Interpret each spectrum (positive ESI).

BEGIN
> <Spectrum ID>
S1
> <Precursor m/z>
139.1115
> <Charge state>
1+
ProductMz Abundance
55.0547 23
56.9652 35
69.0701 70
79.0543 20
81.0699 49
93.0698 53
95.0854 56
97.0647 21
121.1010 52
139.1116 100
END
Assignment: The ion is C9H15O+. It comes off at 3.3 min.
Peak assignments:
139.1116: C9H15O+ precursor
121.1010: C9H13+ loss of H2O
97.0647: C6H9O+ loss of C3H6
95.0854: C7H11+ loss of C2H4O
93.0698: C7H9+ loss of C2H6O
81.0699: C6H9+ loss of C3H6O
79.0543: C6H7+ loss of C3H8O
69.0701: C5H9+ loss of C4H6O
55.0547: C4H7+ loss of C5H8O

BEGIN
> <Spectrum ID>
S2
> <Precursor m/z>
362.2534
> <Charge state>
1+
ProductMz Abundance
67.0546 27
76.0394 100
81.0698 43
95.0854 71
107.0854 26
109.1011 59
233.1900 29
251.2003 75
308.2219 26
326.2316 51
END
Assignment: C18H36NO6+; most likely C18H35NO6 as [M+H]+. No structure assigned. Likely class: Carboxylic acids and derivatives. It comes off at 3.4 min.
Peak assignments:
326.2316: C18H32NO4+ loss of 2 H2O
308.2219: C18H30NO3+ loss of 3 H2O
251.2003: C16H27O2+ loss of C2H9NO4
233.1900: C16H25O+ loss of C2H11NO5
109.1011: C8H13+
107.0854: C8H11+
95.0854: C7H11+
81.0698: C6H9+
76.0394: C2H6NO2+
67.0546: C5H7+
Ranked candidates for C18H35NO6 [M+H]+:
O=C(O)CNC(=O)CCCCCCCC(O)C(O)CCCCCCO (in silico) (0.16)
something else (0.84)

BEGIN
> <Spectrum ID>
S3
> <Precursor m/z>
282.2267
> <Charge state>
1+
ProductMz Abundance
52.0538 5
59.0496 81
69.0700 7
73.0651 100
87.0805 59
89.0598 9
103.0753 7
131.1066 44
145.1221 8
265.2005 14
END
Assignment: C13H32NO5+; most likely C13H28O5 as [M+NH4]+. No structure assigned. Likely class: Organooxygen compounds. It comes off at 3.5 min.
Peak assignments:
265.2005: C13H29O5+ loss of NH3
145.1221: C8H17O2+ loss of C5H15NO3
131.1066: C7H15O2+ loss of C6H17NO3
103.0753: C5H11O2+ loss of C8H21NO3
89.0598: C4H9O2+ loss of C9H23NO3
87.0805: C5H11O+ loss of C8H21NO4
73.0651: C4H9O+
69.0700: C5H9+
59.0496: C3H7O+
Ranked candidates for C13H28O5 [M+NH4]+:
3-[3-[3-(3-methoxypropoxy)propoxy]propoxy]propan-1-ol, COCCCOCCCOCCCOCCCO (0.13)
CCOCCOCCCOCCCOCCOC (in silico) (0.05)
COCCCOCCCOCCCOCCOC (in silico) (0.03)
something else (0.79)

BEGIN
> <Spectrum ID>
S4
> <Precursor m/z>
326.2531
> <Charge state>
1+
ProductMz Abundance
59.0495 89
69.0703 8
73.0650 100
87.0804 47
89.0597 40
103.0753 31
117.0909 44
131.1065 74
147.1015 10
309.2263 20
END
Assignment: C15H36NO6+; most likely C15H32O6 as [M+NH4]+. No structure assigned. Likely class: Organooxygen compounds. It comes off at 3.5 min.
Peak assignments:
309.2263: C15H33O6+ loss of NH3
147.1015: C7H15O3+ loss of C8H21NO3
131.1065: C7H15O2+ loss of C8H21NO4
117.0909: C6H13O2+
103.0753: C5H11O2+
89.0597: C4H9O2+
87.0804: C5H11O+
73.0650: C4H9O+
69.0703: C5H9+
59.0495: C3H7O+
Ranked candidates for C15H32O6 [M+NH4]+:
CCCOCCOCCOCCOCCOCCOCC (0.44)
something else (0.56)

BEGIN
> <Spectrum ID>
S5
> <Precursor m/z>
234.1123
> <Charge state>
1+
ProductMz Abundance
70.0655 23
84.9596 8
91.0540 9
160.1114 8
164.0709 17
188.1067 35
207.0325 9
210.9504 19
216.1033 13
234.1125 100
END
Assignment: The ion is C13H16NO3+. It comes off at 3.6 min.
Peak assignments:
234.1125: C13H16NO3+ precursor
188.1067: C12H14NO+ loss of CH2O2
164.0709: C9H10NO2+ loss of C4H6O
160.1114: C11H14N+ loss of C2H2O3
91.0540: C7H7+ loss of C6H9NO3
70.0655: C4H8N+ loss of C9H8O3

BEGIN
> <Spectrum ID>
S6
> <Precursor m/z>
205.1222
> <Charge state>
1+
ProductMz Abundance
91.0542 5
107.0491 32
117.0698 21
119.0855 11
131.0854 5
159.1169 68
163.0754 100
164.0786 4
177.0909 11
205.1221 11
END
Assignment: The ion is C13H17O2+. Likely class: Phenylpropanoic acids. It comes off at 3.7 min.
Peak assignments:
205.1221: C13H17O2+ precursor
177.0909: C11H13O2+ loss of C2H4
163.0754: C10H11O2+ loss of C3H6
159.1169: C12H15+ loss of CH2O2
131.0854: C10H11+ loss of C3H6O2
119.0855: C9H11+ loss of C4H6O2
117.0698: C9H9+ loss of C4H8O2
107.0491: C7H7O+ loss of C6H10O
91.0542: C7H7+ loss of C6H10O2

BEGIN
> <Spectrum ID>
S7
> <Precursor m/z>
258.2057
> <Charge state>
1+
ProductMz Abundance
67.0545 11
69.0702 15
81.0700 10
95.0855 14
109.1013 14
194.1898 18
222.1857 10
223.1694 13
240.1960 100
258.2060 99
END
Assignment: Level 3: related to the [M+H]+ ion of a known compound, CCCC(C)CC(CN)CC(=O)O, with +C4H6O (+70.0419 Da). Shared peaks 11, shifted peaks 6. That gives C14H27NO3 ([M+H]+). The link is tentative. It comes off at 3.8 min.
Peak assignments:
258.2060: C14H28NO3+ precursor
240.1960: C14H26NO2+ loss of H2O
223.1694: C14H23O2+ loss of H2O + NH3
222.1857: C14H24NO+ loss of 2 H2O
109.1013: C8H13+ loss of C6H15NO3
95.0855: C7H11+ loss of C7H17NO3
81.0700: C6H9+ loss of C8H19NO3
69.0702: C5H9+ loss of C9H19NO3
67.0545: C5H7+ loss of C9H21NO3

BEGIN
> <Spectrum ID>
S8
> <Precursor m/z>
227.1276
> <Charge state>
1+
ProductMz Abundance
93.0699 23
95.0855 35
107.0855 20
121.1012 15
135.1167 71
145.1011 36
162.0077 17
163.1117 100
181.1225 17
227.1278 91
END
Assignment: C12H19O4+; most likely C12H18O4 as [M+H]+. No structure assigned. It comes off at 3.9 min.
Peak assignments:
227.1278: C12H19O4+ precursor
181.1225: C11H17O2+ loss of CH2O2
163.1117: C11H15O+ loss of CH2O2 + H2O
145.1011: C11H13+ loss of CH6O4
135.1167: C10H15+ loss of C2H4O4
121.1012: C9H13+ loss of C3H6O4
107.0855: C8H11+ loss of C4H8O4
95.0855: C7H11+ loss of C5H8O4
93.0699: C7H9+ loss of C5H10O4

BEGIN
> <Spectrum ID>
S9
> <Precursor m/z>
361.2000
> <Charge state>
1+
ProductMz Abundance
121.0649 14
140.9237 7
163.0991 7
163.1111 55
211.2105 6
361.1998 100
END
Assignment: The ion is C21H29O5+. It comes off at 3.9 min.
Peak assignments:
361.1998: C21H29O5+ precursor
163.1111: C11H15O+ loss of C10H14O4
121.0649: C8H9O+

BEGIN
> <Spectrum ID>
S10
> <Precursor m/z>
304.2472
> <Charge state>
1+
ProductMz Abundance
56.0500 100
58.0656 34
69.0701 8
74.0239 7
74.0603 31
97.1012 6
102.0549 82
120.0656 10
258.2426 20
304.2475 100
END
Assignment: C16H34NO4+; most likely C16H33NO4 as [M+H]+. No structure assigned. It comes off at 4.0 min.
Peak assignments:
304.2475: C16H34NO4+ precursor
258.2426: C15H32NO2+ loss of CH2O2
120.0656: C4H10NO3+ loss of C12H24O
102.0549: C4H8NO2+
97.1012: C7H13+
74.0603: C3H8NO+
74.0239: C2H4NO2+
69.0701: C5H9+
58.0656: C3H8N+
56.0500: C3H6N+

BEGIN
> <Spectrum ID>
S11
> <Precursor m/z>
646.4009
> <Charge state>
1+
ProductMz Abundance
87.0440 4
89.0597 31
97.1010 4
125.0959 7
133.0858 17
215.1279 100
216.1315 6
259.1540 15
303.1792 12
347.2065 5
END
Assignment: C29H60NO14+; most likely C29H56O14 as [M+NH4]+. No structure assigned. It comes off at 4.1 min.
Peak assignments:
347.2065: C17H31O7+
303.1792: C15H27O6+
259.1540: C13H23O5+
215.1279: C11H19O4+
133.0858: C6H13O3+
125.0959: C8H13O+
97.1010: C7H13+
89.0597: C4H9O2+
Ranked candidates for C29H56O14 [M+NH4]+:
O=C(O)CCCCCCCC(=O)OCCOCCOCCOCCOCCOCCOCCOCCOCCOCCO (in silico) (0.16)
something else (0.84)

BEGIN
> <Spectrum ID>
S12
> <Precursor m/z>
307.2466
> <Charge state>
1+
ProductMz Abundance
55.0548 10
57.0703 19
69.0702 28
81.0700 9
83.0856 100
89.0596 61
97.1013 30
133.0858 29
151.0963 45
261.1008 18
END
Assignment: C16H35O5+; most likely C16H34O5 as [M+H]+. No structure assigned. It comes off at 4.2 min.
Peak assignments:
151.0963: C6H15O4+ loss of C10H20O
133.0858: C6H13O3+ loss of C10H22O2
97.1013: C7H13+
89.0596: C4H9O2+
83.0856: C6H11+
81.0700: C6H9+
69.0702: C5H9+
57.0703: C4H9+
55.0548: C4H7+
Ranked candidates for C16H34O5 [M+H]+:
10-[2-[2-(2-hydroxyethoxy)ethoxy]ethoxy]decan-1-ol, OCCCCCCCCCCOCCOCCOCCO (in silico) (0.13)
something else (0.87)

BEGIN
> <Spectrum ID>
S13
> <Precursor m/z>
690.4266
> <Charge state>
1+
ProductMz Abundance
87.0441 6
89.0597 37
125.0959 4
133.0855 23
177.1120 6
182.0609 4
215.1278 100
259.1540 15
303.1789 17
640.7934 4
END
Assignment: C31H64NO15+; most likely C31H60O15 as [M+NH4]+. No structure assigned. It comes off at 4.2 min.
Peak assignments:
303.1789: C15H27O6+
259.1540: C13H23O5+
215.1278: C11H19O4+
177.1120: C8H17O4+
133.0855: C6H13O3+
89.0597: C4H9O2+
87.0441: C4H7O2+
Ranked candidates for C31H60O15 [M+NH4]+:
O=C(O)CCCCCCCC(=O)OCCOCCOCCOCCOCCOCCOCCOCCOCCOCCOCCO (in silico) (0.20)
something else (0.80)

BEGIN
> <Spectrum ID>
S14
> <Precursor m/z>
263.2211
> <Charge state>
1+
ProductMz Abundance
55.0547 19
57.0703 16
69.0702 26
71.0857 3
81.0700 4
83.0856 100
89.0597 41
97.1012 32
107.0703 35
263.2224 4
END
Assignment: C14H31O4+; most likely C14H30O4 as [M+H]+. No structure assigned. It comes off at 4.2 min.
Peak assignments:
263.2224: C14H31O4+ precursor
107.0703: C4H11O3+ loss of C10H20O
97.1012: C7H13+ loss of C7H18O4
83.0856: C6H11+ loss of C8H20O4
69.0702: C5H9+ loss of C9H22O4
57.0703: C4H9+
55.0547: C4H7+
Ranked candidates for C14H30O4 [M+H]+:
1-[2-(2-hydroxyethoxy)ethoxy]decan-2-ol, CCCCCCCCC(O)COCCOCCO (0.08)
OCCCCCCCCCCOCCOCCO (in silico) (0.07)
something else (0.85)

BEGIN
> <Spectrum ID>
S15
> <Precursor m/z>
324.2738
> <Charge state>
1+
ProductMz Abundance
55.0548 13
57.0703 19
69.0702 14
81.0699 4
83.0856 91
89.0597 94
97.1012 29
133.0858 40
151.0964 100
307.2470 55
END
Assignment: C16H38NO5+; most likely C16H34O5 as [M+NH4]+. No structure assigned. It comes off at 4.3 min.
Peak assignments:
307.2470: C16H35O5+ loss of NH3
151.0964: C6H15O4+ loss of C10H23NO
133.0858: C6H13O3+ loss of C10H25NO2
97.1012: C7H13+
89.0597: C4H9O2+
83.0856: C6H11+
81.0699: C6H9+
69.0702: C5H9+
57.0703: C4H9+
55.0548: C4H7+
Ranked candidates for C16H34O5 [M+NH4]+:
10-[2-[2-(2-hydroxyethoxy)ethoxy]ethoxy]decan-1-ol, OCCCCCCCCCCOCCOCCOCCO (in silico) (0.15)
1-[2-[2-(2-hydroxyethoxy)ethoxy]ethoxy]decan-2-ol, CCCCCCCCC(O)COCCOCCOCCO (0.05)
something else (0.80)

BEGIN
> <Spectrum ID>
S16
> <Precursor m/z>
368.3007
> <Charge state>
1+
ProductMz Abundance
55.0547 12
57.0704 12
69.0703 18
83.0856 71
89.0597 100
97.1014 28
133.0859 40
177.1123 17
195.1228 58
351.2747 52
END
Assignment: C18H42NO6+; most likely C18H38O6 as [M+NH4]+. No structure assigned. It comes off at 4.3 min.
Peak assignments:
351.2747: C18H39O6+ loss of NH3
195.1228: C8H19O5+ loss of C10H23NO
177.1123: C8H17O4+ loss of C10H25NO2
133.0859: C6H13O3+
97.1014: C7H13+
89.0597: C4H9O2+
83.0856: C6H11+
69.0703: C5H9+
57.0704: C4H9+
55.0547: C4H7+
Ranked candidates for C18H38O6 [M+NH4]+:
OCCCCCCCCCCOCCOCCOCCOCCO (in silico) (0.08)
1-[2-[2-[2-(2-hydroxyethoxy)ethoxy]ethoxy]ethoxy]decan-2-ol, CCCCCCCCC(O)COCCOCCOCCOCCO (0.03)
something else (0.89)

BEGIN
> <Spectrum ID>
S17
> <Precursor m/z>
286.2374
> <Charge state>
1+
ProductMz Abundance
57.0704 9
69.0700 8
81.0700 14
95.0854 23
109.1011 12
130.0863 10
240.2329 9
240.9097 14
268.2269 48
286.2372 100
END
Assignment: Tentative composition C16H32NO3+. It comes off at 4.3 min.
Peak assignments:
286.2372: C16H32NO3+ precursor
268.2269: C16H30NO2+ loss of H2O
240.2329: C15H30NO+ loss of CH2O2
130.0863: C6H12NO2+ loss of C10H20O
109.1011: C8H13+ loss of C8H19NO3
95.0854: C7H11+ loss of C9H21NO3
81.0700: C6H9+
69.0700: C5H9+
57.0704: C4H9+

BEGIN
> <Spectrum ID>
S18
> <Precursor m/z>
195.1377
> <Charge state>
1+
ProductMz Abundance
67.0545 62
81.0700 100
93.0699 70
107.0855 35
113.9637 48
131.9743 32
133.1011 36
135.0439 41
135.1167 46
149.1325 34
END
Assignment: The ion is C12H19O2+. It comes off at 4.4 min.
Peak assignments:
149.1325: C11H17+ loss of CH2O2
135.1167: C10H15+ loss of C2H4O2
133.1011: C10H13+ loss of C2H6O2
107.0855: C8H11+ loss of C4H8O2
93.0699: C7H9+ loss of C5H10O2
81.0700: C6H9+ loss of C6H10O2
67.0545: C5H7+ loss of C7H12O2

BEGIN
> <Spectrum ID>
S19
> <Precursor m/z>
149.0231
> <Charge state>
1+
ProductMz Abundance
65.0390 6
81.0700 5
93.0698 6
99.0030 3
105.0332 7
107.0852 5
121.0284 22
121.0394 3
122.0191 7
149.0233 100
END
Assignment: The ion is C8H5O3+. It comes off at 4.4 min.
Peak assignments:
149.0233: C8H5O3+ precursor
121.0284: C7H5O2+ loss of CO
105.0332: C7H5O+ loss of CO2
65.0390: C5H5+ loss of C3O3

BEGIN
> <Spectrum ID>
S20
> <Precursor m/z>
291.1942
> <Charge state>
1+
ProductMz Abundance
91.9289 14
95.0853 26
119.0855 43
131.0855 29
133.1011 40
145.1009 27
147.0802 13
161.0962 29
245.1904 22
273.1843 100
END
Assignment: The ion is C18H27O3+. It comes off at 4.5 min.
Peak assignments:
273.1843: C18H25O2+ loss of H2O
245.1904: C17H25O+ loss of CH2O2
161.0962: C11H13O+ loss of C7H14O2
147.0802: C10H11O+ loss of C8H16O2
145.1009: C11H13+ loss of C7H14O3
133.1011: C10H13+ loss of C8H14O3
131.0855: C10H11+ loss of C8H16O3
119.0855: C9H11+ loss of C9H16O3
95.0853: C7H11+ loss of C11H16O3

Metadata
Organism: Homo sapiens
Mass spectrometer: Q Exactive
Preparation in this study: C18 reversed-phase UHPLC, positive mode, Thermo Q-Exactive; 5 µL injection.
Time: waking
Method: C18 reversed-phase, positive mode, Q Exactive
Project: SEED - - part 1 Jan 2018
